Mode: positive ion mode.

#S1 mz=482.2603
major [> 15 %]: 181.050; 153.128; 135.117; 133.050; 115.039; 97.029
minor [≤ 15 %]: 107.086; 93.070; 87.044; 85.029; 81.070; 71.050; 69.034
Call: Level 3: related to the [M+NH4]+ ion of a known compound, CC(O)C=CC1C(C)CC(OC2OC(COC3OCC(O)(CO)C3O)C(O)C(O)C2O)CC1(C)C, with -C3H6 (-42.0470 Da). So [M+NH4]+ of C21H36O11. The formula is firmer than the structure. Retention time: 166 s.
Fragment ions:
m/z 153.128 C10H17O+
m/z 135.117 C10H15+
m/z 133.050 C5H9O4+
m/z 115.039 C5H7O3+
m/z 107.086 C8H11+
m/z 97.029 C5H5O2+
m/z 93.070 C7H9+
m/z 87.044 C4H7O2+
m/z 85.029 C4H5O2+
m/z 81.070 C6H9+
m/z 69.034 C4H5O+

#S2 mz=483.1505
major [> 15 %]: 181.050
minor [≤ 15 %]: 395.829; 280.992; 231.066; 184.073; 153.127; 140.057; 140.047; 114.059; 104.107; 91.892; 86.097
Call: Likely formula C22H26O12 ([M+H]+, ion C22H27O12+). Retention time: 168 s.
Structure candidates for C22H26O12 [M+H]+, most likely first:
4-Hydroxy-2-methoxyphenol 1-O-(6-O-syringoyl)glucoside, COc1cc(O)ccc1OC1OC(COC(=O)c2cc(OC)c(O)c(OC)c2)C(O)C(O)C1O 0.19
COc1cc(OC2OC(COC(=O)c3cc(OC)c(O)c(OC)c3)C(O)C(O)C2O)ccc1O 0.09
not listed 0.72
Fragment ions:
m/z 231.066 C13H11O4+
m/z 184.073 C9H12O4+•
m/z 181.050 C9H9O4+
m/z 153.127 C10H17O+

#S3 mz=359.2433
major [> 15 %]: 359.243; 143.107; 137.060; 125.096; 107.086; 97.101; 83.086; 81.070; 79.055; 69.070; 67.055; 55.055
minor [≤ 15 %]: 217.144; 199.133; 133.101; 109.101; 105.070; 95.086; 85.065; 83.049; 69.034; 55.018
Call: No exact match. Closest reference: Dibutyl nonanedioate, CCCCOC(=O)CCCCCCCC(=O)OCCCC ([M+H]+ 301.2373), shifted by +58.0055 (+C2H2O2). Formula C19H34O6, [M+H]+. The link is tentative. Retention time: 221 s.
Fragment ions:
m/z 359.243 C19H35O6+ precursor
m/z 143.107 C8H15O2+
m/z 137.060 C8H9O2+
m/z 125.096 C8H13O+
m/z 109.101 C8H13+
m/z 107.086 C8H11+
m/z 97.101 C7H13+
m/z 85.065 C5H9O+
m/z 83.086 C6H11+
m/z 83.049 C5H7O+
m/z 81.070 C6H9+
m/z 79.055 C6H7+
m/z 69.070 C5H9+
m/z 69.034 C4H5O+
m/z 67.055 C5H7+
m/z 55.055 C4H7+
m/z 55.018 C3H3O+

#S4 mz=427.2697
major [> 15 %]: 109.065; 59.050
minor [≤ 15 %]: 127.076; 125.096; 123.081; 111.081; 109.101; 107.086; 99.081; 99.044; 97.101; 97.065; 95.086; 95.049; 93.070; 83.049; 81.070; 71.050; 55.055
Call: Level 4: C23H39O7+. Retention time: 221 s.
Fragment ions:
m/z 127.076 C7H11O2+
m/z 125.096 C8H13O+
m/z 111.081 C7H11O+
m/z 109.101 C8H13+
m/z 109.065 C7H9O+
m/z 107.086 C8H11+
m/z 99.081 C6H11O+
m/z 99.044 C5H7O2+
m/z 97.101 C7H13+
m/z 97.065 C6H9O+
m/z 95.086 C7H11+
m/z 95.049 C6H7O+
m/z 93.070 C7H9+
m/z 83.049 C5H7O+
m/z 81.070 C6H9+
m/z 71.050 C4H7O+
m/z 59.050 C3H7O+
m/z 55.055 C4H7+

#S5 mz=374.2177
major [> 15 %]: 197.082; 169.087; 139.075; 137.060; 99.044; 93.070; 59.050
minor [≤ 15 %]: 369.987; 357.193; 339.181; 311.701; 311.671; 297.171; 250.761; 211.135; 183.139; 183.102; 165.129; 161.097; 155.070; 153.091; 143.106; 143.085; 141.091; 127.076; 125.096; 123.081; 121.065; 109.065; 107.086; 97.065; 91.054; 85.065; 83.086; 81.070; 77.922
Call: Likely formula C18H28O7 ([M+NH4]+, ion C18H32NO7+). Retention time: 222 s.
Fragment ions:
m/z 339.181 C18H27O6+ (H2O + NH3 lost)
m/z 297.171 C16H25O5+ (C2H7NO2 lost)
m/z 197.082 C10H13O4+
m/z 183.139 C11H19O2+
m/z 183.102 C10H15O3+
m/z 169.087 C9H13O3+
m/z 161.097 C11H13O+
m/z 155.070 C8H11O3+
m/z 153.091 C9H13O2+
m/z 143.106 C8H15O2+
m/z 143.085 C11H11+
m/z 141.091 C8H13O2+
m/z 139.075 C8H11O2+
m/z 137.060 C8H9O2+
m/z 127.076 C7H11O2+
m/z 125.096 C8H13O+
m/z 121.065 C8H9O+
m/z 109.065 C7H9O+
m/z 107.086 C8H11+
m/z 99.044 C5H7O2+
m/z 97.065 C6H9O+
m/z 93.070 C7H9+
m/z 91.054 C7H7+
m/z 85.065 C5H9O+
m/z 83.086 C6H11+
m/z 81.070 C6H9+
m/z 59.050 C3H7O+

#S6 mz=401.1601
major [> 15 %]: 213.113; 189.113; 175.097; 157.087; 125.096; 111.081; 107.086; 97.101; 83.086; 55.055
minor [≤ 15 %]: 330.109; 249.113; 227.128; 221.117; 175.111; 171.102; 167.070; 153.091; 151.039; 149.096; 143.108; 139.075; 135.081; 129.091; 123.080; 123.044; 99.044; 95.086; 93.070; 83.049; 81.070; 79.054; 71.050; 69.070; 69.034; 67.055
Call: Best formula C22H24O7 as [M+H]+; not identified further. Retention time: 225 s.
Fragment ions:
m/z 249.113 C14H17O4+
m/z 227.128 C12H19O4+
m/z 221.117 C13H17O3+
m/z 213.113 C11H17O4+
m/z 189.113 C9H17O4+
m/z 175.097 C8H15O4+
m/z 171.102 C9H15O3+
m/z 167.070 C9H11O3+
m/z 157.087 C8H13O3+
m/z 153.091 C9H13O2+
m/z 151.039 C8H7O3+
m/z 149.096 C10H13O+
m/z 143.108 C8H15O2+
m/z 139.075 C8H11O2+
m/z 135.081 C9H11O+
m/z 129.091 C7H13O2+
m/z 125.096 C8H13O+
m/z 123.044 C7H7O2+
m/z 111.081 C7H11O+
m/z 107.086 C8H11+
m/z 99.044 C5H7O2+
m/z 97.101 C7H13+
m/z 95.086 C7H11+
m/z 93.070 C7H9+
m/z 83.086 C6H11+
m/z 83.049 C5H7O+
m/z 81.070 C6H9+
m/z 79.054 C6H7+
m/z 71.050 C4H7O+
m/z 69.070 C5H9+
m/z 69.034 C4H5O+
m/z 67.055 C5H7+
m/z 55.055 C4H7+

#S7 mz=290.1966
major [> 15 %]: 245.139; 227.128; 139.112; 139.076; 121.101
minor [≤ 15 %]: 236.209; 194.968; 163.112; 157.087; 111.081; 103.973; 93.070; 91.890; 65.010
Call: Likely formula C14H24O5 ([M+NH4]+, ion C14H28NO5+). Retention time: 242 s.
Fragment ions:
m/z 245.139 C12H21O5+ (C2H7N lost)
m/z 227.128 C12H19O4+ (C2H9NO lost)
m/z 163.112 C11H15O+
m/z 157.087 C8H13O3+
m/z 139.112 C9H15O+
m/z 139.076 C8H11O2+
m/z 121.101 C9H13+
m/z 111.081 C7H11O+
m/z 93.070 C7H9+

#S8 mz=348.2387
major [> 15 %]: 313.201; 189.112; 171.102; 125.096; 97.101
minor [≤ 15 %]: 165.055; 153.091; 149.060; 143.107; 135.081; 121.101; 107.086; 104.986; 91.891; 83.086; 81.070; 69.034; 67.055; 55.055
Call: Likely formula C17H30O6 ([M+NH4]+, ion C17H34NO6+). Retention time: 261 s.
Fragment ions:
m/z 313.201 C17H29O5+ (H2O + NH3 lost)
m/z 189.112 C9H17O4+
m/z 171.102 C9H15O3+
m/z 165.055 C9H9O3+
m/z 153.091 C9H13O2+
m/z 149.060 C9H9O2+
m/z 143.107 C8H15O2+
m/z 135.081 C9H11O+
m/z 125.096 C8H13O+
m/z 121.101 C9H13+
m/z 107.086 C8H11+
m/z 97.101 C7H13+
m/z 83.086 C6H11+
m/z 81.070 C6H9+
m/z 69.034 C4H5O+
m/z 67.055 C5H7+
m/z 55.055 C4H7+

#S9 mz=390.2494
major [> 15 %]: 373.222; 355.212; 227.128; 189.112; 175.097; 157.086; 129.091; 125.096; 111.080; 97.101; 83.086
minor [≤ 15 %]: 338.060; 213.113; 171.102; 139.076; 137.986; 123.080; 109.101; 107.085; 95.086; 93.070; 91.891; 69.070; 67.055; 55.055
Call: Ion formula probably C19H36NO7+. Retention time: 271 s.
Fragment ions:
m/z 373.222 C19H33O7+ (NH3 lost)
m/z 355.212 C19H31O6+ (H2O + NH3 lost)
m/z 227.128 C12H19O4+
m/z 213.113 C11H17O4+
m/z 189.112 C9H17O4+
m/z 175.097 C8H15O4+
m/z 171.102 C9H15O3+
m/z 157.086 C8H13O3+
m/z 139.076 C8H11O2+
m/z 129.091 C7H13O2+
m/z 125.096 C8H13O+
m/z 111.080 C7H11O+
m/z 109.101 C8H13+
m/z 107.085 C8H11+
m/z 97.101 C7H13+
m/z 95.086 C7H11+
m/z 93.070 C7H9+
m/z 83.086 C6H11+
m/z 69.070 C5H9+
m/z 67.055 C5H7+
m/z 55.055 C4H7+

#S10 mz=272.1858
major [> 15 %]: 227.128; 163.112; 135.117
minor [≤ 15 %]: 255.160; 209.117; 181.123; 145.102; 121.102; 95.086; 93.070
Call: Ion formula C14H26NO4+; adduct and structure open. Retention time: 274 s.
Fragment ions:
m/z 255.160 C14H23O4+ (NH3 lost)
m/z 227.128 C12H19O4+ (C2H7N lost)
m/z 209.117 C12H17O3+ (C2H9NO lost)
m/z 181.123 C11H17O2+ (C3H9NO2 lost)
m/z 163.112 C11H15O+
m/z 145.102 C11H13+
m/z 135.117 C10H15+
m/z 121.102 C9H13+
m/z 95.086 C7H11+
m/z 93.070 C7H9+

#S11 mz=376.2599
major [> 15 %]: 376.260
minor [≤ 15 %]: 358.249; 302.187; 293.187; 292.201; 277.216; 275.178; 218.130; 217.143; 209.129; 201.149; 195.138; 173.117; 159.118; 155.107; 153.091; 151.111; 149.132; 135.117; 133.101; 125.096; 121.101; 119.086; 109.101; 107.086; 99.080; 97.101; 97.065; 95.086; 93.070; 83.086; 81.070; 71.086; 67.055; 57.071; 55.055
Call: Ion formula probably C21H34N3O3+. Retention time: 275 s.
Fragment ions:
m/z 376.260 C21H34N3O3+ precursor
m/z 358.249 C21H32N3O2+ (H2O lost)
m/z 302.187 C17H24N3O2+ (C4H10O lost)
m/z 293.187 C16H25N2O3+ (C5H9N lost)
m/z 277.216 C18H29O2+ (C3H5N3O lost)
m/z 218.130 C14H18O2+•
m/z 209.129 C11H17N2O2+
m/z 201.149 C11H21O3+
m/z 195.138 C12H19O2+
m/z 173.117 C9H17O3+
m/z 159.118 C12H15+
m/z 155.107 C9H15O2+
m/z 153.091 C9H13O2+
m/z 151.111 C10H15O+
m/z 149.132 C11H17+
m/z 135.117 C10H15+
m/z 133.101 C10H13+
m/z 125.096 C8H13O+
m/z 121.101 C9H13+
m/z 119.086 C9H11+
m/z 109.101 C8H13+
m/z 107.086 C8H11+
m/z 99.080 C6H11O+
m/z 97.101 C7H13+
m/z 97.065 C6H9O+
m/z 95.086 C7H11+
m/z 93.070 C7H9+
m/z 83.086 C6H11+
m/z 81.070 C6H9+
m/z 71.086 C5H11+
m/z 67.055 C5H7+
m/z 57.071 C4H9+
m/z 55.055 C4H7+

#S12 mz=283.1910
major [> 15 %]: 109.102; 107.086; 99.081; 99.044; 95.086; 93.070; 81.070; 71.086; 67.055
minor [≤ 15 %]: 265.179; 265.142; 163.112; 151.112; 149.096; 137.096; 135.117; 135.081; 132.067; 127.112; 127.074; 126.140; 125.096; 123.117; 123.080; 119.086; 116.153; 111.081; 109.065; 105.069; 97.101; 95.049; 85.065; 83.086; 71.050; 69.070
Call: Ion formula C16H27O4+; adduct and structure open. Retention time: 288 s.
Fragment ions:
m/z 265.179 C16H25O3+ (H2O lost)
m/z 163.112 C11H15O+
m/z 151.112 C10H15O+
m/z 149.096 C10H13O+
m/z 137.096 C9H13O+
m/z 135.117 C10H15+
m/z 135.081 C9H11O+
m/z 127.112 C8H15O+
m/z 125.096 C8H13O+
m/z 123.117 C9H15+
m/z 119.086 C9H11+
m/z 111.081 C7H11O+
m/z 109.102 C8H13+
m/z 109.065 C7H9O+
m/z 107.086 C8H11+
m/z 105.069 C8H9+
m/z 99.081 C6H11O+
m/z 99.044 C5H7O2+
m/z 97.101 C7H13+
m/z 95.086 C7H11+
m/z 95.049 C6H7O+
m/z 93.070 C7H9+
m/z 85.065 C5H9O+
m/z 83.086 C6H11+
m/z 81.070 C6H9+
m/z 71.086 C5H11+
m/z 71.050 C4H7O+
m/z 69.070 C5H9+
m/z 67.055 C5H7+

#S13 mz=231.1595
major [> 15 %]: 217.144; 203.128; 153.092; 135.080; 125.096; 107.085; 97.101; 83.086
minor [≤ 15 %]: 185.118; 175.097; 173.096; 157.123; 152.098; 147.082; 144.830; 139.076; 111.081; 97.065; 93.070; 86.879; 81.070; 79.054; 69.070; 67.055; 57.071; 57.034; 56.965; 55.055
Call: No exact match. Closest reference: Azelaic acid, O=C(O)CCCCCCCC(=O)O ([M+H]+ 189.1121), shifted by +42.0470 (+C3H6). Formula C12H22O4, [M+H]+. The formula is firmer than the structure. Retention time: 289 s.
Fragment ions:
m/z 153.092 C9H13O2+ (C3H10O2 lost)
m/z 135.080 C9H11O+ (C3H12O3 lost)
m/z 125.096 C8H13O+
m/z 111.081 C7H11O+
m/z 107.085 C8H11+
m/z 97.101 C7H13+
m/z 97.065 C6H9O+
m/z 93.070 C7H9+
m/z 83.086 C6H11+
m/z 81.070 C6H9+
m/z 79.054 C6H7+
m/z 69.070 C5H9+
m/z 67.055 C5H7+
m/z 55.055 C4H7+

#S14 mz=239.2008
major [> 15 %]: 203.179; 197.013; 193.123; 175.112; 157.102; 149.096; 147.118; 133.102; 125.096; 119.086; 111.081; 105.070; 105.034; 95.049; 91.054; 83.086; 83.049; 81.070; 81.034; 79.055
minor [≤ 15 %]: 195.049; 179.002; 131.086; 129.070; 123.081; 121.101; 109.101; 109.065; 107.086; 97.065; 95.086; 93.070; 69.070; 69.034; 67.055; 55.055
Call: Ion formula C15H27O2+; adduct and structure open. Retention time: 296 s.
Fragment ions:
m/z 203.179 C15H23+ (2 H2O lost)
m/z 131.086 C10H11+
m/z 125.096 C8H13O+
m/z 121.101 C9H13+
m/z 119.086 C9H11+
m/z 111.081 C7H11O+
m/z 109.101 C8H13+
m/z 109.065 C7H9O+
m/z 107.086 C8H11+
m/z 105.070 C8H9+
m/z 97.065 C6H9O+
m/z 95.086 C7H11+
m/z 95.049 C6H7O+
m/z 93.070 C7H9+
m/z 91.054 C7H7+
m/z 83.086 C6H11+
m/z 83.049 C5H7O+
m/z 81.070 C6H9+
m/z 81.034 C5H5O+
m/z 79.055 C6H7+
m/z 69.070 C5H9+
m/z 69.034 C4H5O+
m/z 67.055 C5H7+
m/z 55.055 C4H7+

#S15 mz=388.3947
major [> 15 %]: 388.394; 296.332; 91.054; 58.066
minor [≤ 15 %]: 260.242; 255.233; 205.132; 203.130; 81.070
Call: [M]+ of C27H50N: N-Benzyldimethylstearyl ammonium, CCCCCCCCCCCCCCCCCC[N+](C)(C)Cc1ccccc1, or an isomer much like it. Class: Benzene and substituted derivatives. Retention time: 326 s.
Structure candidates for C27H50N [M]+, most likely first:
N-Benzyldimethylstearyl ammonium, CCCCCCCCCCCCCCCCCC[N+](C)(C)Cc1ccccc1 0.47
not listed 0.53
Fragment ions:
m/z 388.394 C27H50N+ precursor
m/z 296.332 C20H42N+ (C7H8 lost)
m/z 91.054 C7H7+
m/z 81.070 C6H9+
m/z 58.066 C3H8N+

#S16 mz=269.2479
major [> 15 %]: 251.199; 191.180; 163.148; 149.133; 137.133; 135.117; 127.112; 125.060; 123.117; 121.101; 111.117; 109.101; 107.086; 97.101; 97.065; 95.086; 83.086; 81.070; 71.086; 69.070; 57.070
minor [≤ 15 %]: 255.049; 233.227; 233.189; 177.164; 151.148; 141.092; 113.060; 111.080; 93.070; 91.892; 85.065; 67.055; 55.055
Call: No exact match. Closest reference: FA 18:1 ([M+H]+ 283.2632), shifted by -14.0157 (-CH2). That gives C17H32O2 ([M+H]+). Probably one CH2 fewer (demethylated form or lower homolog); the site is not known. Treat the relationship as a lead only. Retention time: 334 s.
Fragment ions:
m/z 233.227 C17H29+ (2 H2O lost)
m/z 191.180 C14H23+ (C3H10O2 lost)
m/z 151.148 C11H19+
m/z 137.133 C10H17+
m/z 135.117 C10H15+
m/z 127.112 C8H15O+
m/z 123.117 C9H15+
m/z 121.101 C9H13+
m/z 111.117 C8H15+
m/z 111.080 C7H11O+
m/z 109.101 C8H13+
m/z 107.086 C8H11+
m/z 97.101 C7H13+
m/z 97.065 C6H9O+
m/z 95.086 C7H11+
m/z 93.070 C7H9+
m/z 85.065 C5H9O+
m/z 83.086 C6H11+
m/z 81.070 C6H9+
m/z 71.086 C5H11+
m/z 69.070 C5H9+
m/z 67.055 C5H7+
m/z 57.070 C4H9+
m/z 55.055 C4H7+

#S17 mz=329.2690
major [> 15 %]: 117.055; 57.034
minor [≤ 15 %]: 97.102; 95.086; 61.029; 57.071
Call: Likely formula C19H36O4 ([M+H]+, ion C19H37O4+). Retention time: 334 s.
Fragment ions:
m/z 117.055 C5H9O3+
m/z 97.102 C7H13+
m/z 95.086 C7H11+
m/z 61.029 C2H5O2+
m/z 57.071 C4H9+
m/z 57.034 C3H5O+

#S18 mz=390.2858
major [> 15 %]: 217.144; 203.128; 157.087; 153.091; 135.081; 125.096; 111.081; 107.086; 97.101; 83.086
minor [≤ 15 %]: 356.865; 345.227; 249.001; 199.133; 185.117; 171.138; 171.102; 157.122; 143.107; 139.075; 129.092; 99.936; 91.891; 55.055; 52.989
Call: Likely formula C20H36O6 ([M+NH4]+, ion C20H40NO6+). Retention time: 355 s.
Fragment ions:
m/z 345.227 C18H33O6+ (C2H7N lost)
m/z 217.144 C11H21O4+
m/z 203.128 C10H19O4+
m/z 199.133 C11H19O3+
m/z 185.117 C10H17O3+
m/z 171.138 C10H19O2+
m/z 171.102 C9H15O3+
m/z 157.122 C9H17O2+
m/z 157.087 C8H13O3+
m/z 153.091 C9H13O2+
m/z 143.107 C8H15O2+
m/z 139.075 C8H11O2+
m/z 135.081 C9H11O+
m/z 129.092 C7H13O2+
m/z 125.096 C8H13O+
m/z 111.081 C7H11O+
m/z 107.086 C8H11+
m/z 97.101 C7H13+
m/z 83.086 C6H11+
m/z 55.055 C4H7+

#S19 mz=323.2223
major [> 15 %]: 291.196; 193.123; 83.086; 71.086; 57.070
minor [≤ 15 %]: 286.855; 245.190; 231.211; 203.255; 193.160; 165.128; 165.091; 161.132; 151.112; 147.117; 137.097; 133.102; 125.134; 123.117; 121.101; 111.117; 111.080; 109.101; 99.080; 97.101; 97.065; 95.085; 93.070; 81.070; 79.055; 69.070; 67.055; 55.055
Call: Ion formula probably C19H31O4+. Retention time: 358 s.
Fragment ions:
m/z 291.196 C18H27O3+ (CH4O lost)
m/z 245.190 C17H25O+ (C2H6O3 lost)
m/z 231.211 C17H27+ (C2H4O4 lost)
m/z 193.160 C13H21O+
m/z 193.123 C12H17O2+
m/z 165.128 C11H17O+
m/z 165.091 C10H13O2+
m/z 161.132 C12H17+
m/z 151.112 C10H15O+
m/z 147.117 C11H15+
m/z 137.097 C9H13O+
m/z 133.102 C10H13+
m/z 125.134 C9H17+
m/z 123.117 C9H15+
m/z 121.101 C9H13+
m/z 111.117 C8H15+
m/z 111.080 C7H11O+
m/z 109.101 C8H13+
m/z 99.080 C6H11O+
m/z 97.101 C7H13+
m/z 97.065 C6H9O+
m/z 95.085 C7H11+
m/z 93.070 C7H9+
m/z 83.086 C6H11+
m/z 81.070 C6H9+
m/z 79.055 C6H7+
m/z 71.086 C5H11+
m/z 69.070 C5H9+
m/z 67.055 C5H7+
m/z 57.070 C4H9+
m/z 55.055 C4H7+

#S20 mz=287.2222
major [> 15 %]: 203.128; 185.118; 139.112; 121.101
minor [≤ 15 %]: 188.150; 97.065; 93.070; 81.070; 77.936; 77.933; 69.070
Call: Likely formula C16H30O4 ([M+H]+, ion C16H31O4+). Class: Fatty Acyls. Retention time: 358 s.
Structure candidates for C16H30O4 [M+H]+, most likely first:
Diisopropyl sebacate, CC(C)OC(=O)CCCCCCCCC(=O)OC(C)C 0.30
not listed 0.70
Fragment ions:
m/z 203.128 C10H19O4+ (C6H12 lost)
m/z 185.118 C10H17O3+
m/z 139.112 C9H15O+
m/z 121.101 C9H13+
m/z 97.065 C6H9O+
m/z 93.070 C7H9+
m/z 81.070 C6H9+
m/z 69.070 C5H9+

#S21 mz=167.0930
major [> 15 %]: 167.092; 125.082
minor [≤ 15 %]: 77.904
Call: Likely formula C7H10N4O ([M+H]+, ion C7H11N4O+). Retention time: 454 s.
Fragment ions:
m/z 167.092 C7H11N4O+ precursor
m/z 125.082 C5H9N4+ (C2H2O lost)

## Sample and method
Sample origin: Homo sapiens
Instrument: Q Exactive
Sample: material: skin swab
Project: Pharm vs Control Skin study
